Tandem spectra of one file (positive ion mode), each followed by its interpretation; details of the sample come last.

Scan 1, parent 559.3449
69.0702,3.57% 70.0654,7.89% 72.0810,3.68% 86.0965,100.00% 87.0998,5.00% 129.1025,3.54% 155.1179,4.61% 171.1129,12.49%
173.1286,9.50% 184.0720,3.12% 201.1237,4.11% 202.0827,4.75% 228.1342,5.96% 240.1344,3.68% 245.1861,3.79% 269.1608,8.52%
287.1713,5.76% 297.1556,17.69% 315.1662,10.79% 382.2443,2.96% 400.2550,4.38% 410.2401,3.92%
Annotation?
Ion C25H47N6O8+, likely [M+H]+ of C25H46N6O8; structure open. Confidence 0.99. It comes off at 2.8 min.
Peak assignments: m/z 70.0654 C4H8N+; m/z 86.0965 C5H12N+; m/z 155.1179 C8H15N2O+; m/z 171.1129 C8H15N2O2+; m/z 173.1286 C8H17N2O2+; m/z 201.1237 C9H17N2O3+; m/z 202.0827 C7H12N3O4+; m/z 228.1342 C10H18N3O3+; m/z 269.1608 C12H21N4O3+; m/z 287.1713 C12H23N4O4+; m/z 315.1662 C13H23N4O5+; m/z 400.2550 C18H34N5O5+

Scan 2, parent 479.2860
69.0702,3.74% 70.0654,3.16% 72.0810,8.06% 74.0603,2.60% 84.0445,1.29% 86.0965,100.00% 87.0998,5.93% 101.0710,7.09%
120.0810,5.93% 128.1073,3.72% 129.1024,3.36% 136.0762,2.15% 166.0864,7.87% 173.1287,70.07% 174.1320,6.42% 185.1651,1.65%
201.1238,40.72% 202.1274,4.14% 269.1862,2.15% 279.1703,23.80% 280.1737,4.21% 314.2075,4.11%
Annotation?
Ion C24H39N4O6+, likely [M+H]+ of C24H38N4O6; structure open. Likely class: Polypeptides. Confidence 1.00. It comes off at 2.9 min.
Peak assignments: m/z 72.0810 C4H10N+; m/z 86.0965 C5H12N+; m/z 101.0710 C4H9N2O+; m/z 120.0810 C8H10N+; m/z 166.0864 C9H12NO2+; m/z 173.1287 C8H17N2O2+; m/z 201.1238 C9H17N2O3+; m/z 279.1703 C15H23N2O3+; m/z 314.2075 C15H28N3O4+
Structure candidates for C24H38N4O6 [M+H]+, most likely first: 0.14 CCC(C)C(NC(=O)C(NC(=O)C(N)C(C)O)C(C)C)C(=O)NC(Cc1ccccc1)C(=O)O (in silico); 0.05 CC(C)CC(NC(=O)C(NC(=O)C(N)C(C)O)C(C)C)C(=O)NC(Cc1ccccc1)C(=O)O (in silico); 0.81 none of these

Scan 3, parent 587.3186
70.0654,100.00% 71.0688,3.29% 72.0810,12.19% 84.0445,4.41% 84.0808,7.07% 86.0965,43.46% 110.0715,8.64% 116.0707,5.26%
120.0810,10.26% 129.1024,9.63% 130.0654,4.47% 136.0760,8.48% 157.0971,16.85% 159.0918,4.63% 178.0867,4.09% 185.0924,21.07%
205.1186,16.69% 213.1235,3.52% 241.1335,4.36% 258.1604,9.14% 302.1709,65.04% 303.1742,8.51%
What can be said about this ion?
Ion formula C29H43N6O7+; adduct and structure open. Likely class: Polypeptides. Confidence 0.93. It comes off at 2.9 min.
Peak assignments: m/z 70.0654 C4H8N+; m/z 72.0810 C4H10N+; m/z 84.0445 C4H6NO+; m/z 84.0808 C5H10N+; m/z 86.0965 C5H12N+; m/z 110.0715 C5H8N3+; m/z 116.0707 C5H10NO2+; m/z 120.0810 C8H10N+; m/z 129.1024 C6H13N2O+; m/z 130.0654 C9H8N+; m/z 136.0760 C8H10NO+; m/z 157.0971 C7H13N2O2+; m/z 159.0918 C10H11N2+; m/z 178.0867 C10H12NO2+; m/z 185.0924 C8H13N2O3+; m/z 205.1186 C8H17N2O4+; m/z 241.1335 C15H17N2O+; m/z 258.1604 C15H20N3O+; m/z 302.1709 C13H24N3O5+

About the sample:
Organism or sample type: Bacteroides thetatiotaomicron
Instrument: Q Exactive
Preparation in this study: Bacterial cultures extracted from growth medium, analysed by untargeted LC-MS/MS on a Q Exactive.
Sample metadata: treatment: bile acids added; material: bacterial culture; time: 0 h; strain: G000011065 | Bacteroides thetaiotaomicron ATCC 29741
Title: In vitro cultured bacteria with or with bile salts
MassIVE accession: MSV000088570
